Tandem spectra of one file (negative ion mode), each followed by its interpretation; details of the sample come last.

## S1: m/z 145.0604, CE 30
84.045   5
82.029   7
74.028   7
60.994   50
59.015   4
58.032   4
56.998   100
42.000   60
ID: The ion is C5H9N2O3-. Class: Carboxylic acids and derivatives. Estimated probability 1.00. It comes off at 366 s.
Fragment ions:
  42.000: CNO-
  56.998: C2HO2-
  60.994: CHO3-
  82.029: C4H4NO-
  84.045: C4H6NO-

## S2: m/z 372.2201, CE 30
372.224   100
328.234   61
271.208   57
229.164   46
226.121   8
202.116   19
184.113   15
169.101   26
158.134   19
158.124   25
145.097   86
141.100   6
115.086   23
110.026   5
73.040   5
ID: C16H30N5O5-; most likely C16H31N5O5 as [M-H]-. No structure assigned. Estimated probability 0.98. It comes off at 390 s.
Fragment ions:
  73.040: C2H5N2O-
  169.101: C13H13-
  184.113: C13H14N-
  328.234: C15H30N5O3-
  372.224: C16H30N5O5- (precursor)
Structure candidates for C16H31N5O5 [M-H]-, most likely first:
  CC(NC(=O)C(N)C(C)C)C(=O)NCC(=O)NC(CCCCN)C(=O)O (in silico) (15%)
  something else (85%)

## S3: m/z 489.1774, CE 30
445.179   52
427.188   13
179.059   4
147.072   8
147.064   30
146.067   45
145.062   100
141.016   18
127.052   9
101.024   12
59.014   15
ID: Unassigned. It comes off at 376 s.

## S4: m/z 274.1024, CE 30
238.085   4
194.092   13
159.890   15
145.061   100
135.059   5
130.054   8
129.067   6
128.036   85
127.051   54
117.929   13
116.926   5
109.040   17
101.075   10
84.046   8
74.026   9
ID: The ion is C10H16N3O6-. Estimated probability 1.00. It comes off at 417 s.
Fragment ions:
  74.026: C2H4NO2-
  84.046: C4H6NO-
  109.040: C5H5N2O-
  127.051: C5H7N2O2-
  128.036: C5H6NO3-
  129.067: C5H9N2O2-
  145.061: C5H9N2O3-
  194.092: C9H12N3O2-

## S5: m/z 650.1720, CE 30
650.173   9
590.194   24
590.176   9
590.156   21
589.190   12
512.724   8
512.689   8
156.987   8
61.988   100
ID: No annotation. It comes off at 331 s.

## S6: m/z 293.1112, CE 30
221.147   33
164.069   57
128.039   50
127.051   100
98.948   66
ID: The ion is C14H17N2O5-. Class: Carboxylic acids and derivatives. Estimated probability 0.98. It comes off at 332 s.
Fragment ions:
  127.051: C5H7N2O2-

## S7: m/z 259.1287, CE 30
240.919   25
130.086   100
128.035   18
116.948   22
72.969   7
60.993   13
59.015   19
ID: C11H19N2O5-; most likely C11H20N2O5 as [M-H]-. No structure assigned. Estimated probability 0.96. It comes off at 337 s.
Fragment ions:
  59.015: C2H3O2-
  60.993: CHO3-
  128.035: C5H6NO3-
  130.086: C6H12NO2-
Structure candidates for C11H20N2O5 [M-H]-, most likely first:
  gamma-Glu-Ile, CCC(C)C(NC(=O)CCC(N)C(=O)O)C(=O)O (9%)
  gamma-Glutamylleucine, CC(C)CC(NC(=O)CCC(N)C(=O)O)C(=O)O (8%)
  something else (83%)

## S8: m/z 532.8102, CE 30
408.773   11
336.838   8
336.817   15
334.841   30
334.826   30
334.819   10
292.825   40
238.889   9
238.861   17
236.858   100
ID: No annotation. It comes off at 328 s.

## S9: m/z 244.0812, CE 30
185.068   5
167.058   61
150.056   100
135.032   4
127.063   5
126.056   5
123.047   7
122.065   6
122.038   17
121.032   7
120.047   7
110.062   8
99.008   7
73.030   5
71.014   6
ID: The ion is C10H14NO6-. Estimated probability 0.97. It comes off at 317 s.
Fragment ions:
  71.014: C3H3O2-
  73.030: C3H5O2-
  99.008: C4H3O3-
  110.062: C6H8NO-
  126.056: C6H8NO2-
  150.056: C8H8NO2-

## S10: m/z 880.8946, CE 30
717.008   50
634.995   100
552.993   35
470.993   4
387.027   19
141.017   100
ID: No annotation. It comes off at 363 s.

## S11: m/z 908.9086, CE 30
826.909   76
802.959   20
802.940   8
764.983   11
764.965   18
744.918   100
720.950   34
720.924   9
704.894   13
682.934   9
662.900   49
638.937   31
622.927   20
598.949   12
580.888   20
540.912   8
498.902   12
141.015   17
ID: Unassigned. It comes off at 363 s.

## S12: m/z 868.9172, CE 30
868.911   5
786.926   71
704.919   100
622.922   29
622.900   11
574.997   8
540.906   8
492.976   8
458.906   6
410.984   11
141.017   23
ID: Not annotated. It comes off at 361 s.

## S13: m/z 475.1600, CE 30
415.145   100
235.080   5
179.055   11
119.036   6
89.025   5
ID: C17H31O15-; most likely C15H28O13 as [M+CH3COO]-. No structure assigned. Estimated probability 0.96. It comes off at 417 s.
Fragment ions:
  89.025: C3H5O3-
  119.036: C4H7O4-
  179.055: C6H11O6-
  235.080: C9H15O7-
  415.145: C15H27O13-
Structure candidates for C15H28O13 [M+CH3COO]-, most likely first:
  OCC1OC(OCC(O)COC2OC(CO)C(O)C(O)C2O)C(O)C(O)C1O (8%)
  OCC(O)C(O)C1OC(CO)C(OC2OC(CO)C(O)C(O)C2O)C(O)C1O (3%)
  something else (89%)

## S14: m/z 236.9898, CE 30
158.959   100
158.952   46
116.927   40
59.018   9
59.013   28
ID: Unknown. It comes off at 368 s.

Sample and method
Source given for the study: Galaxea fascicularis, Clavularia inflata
MS platform: ABI Sciex 6600 TripleTOF
Preparation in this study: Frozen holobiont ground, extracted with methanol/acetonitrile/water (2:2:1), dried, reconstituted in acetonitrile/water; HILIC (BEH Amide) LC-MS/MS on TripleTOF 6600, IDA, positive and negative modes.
Method: HILIC, negative mode
Treatment: heat stress (33 °C)
Material: whole coral holobiont
Time: 72 h
This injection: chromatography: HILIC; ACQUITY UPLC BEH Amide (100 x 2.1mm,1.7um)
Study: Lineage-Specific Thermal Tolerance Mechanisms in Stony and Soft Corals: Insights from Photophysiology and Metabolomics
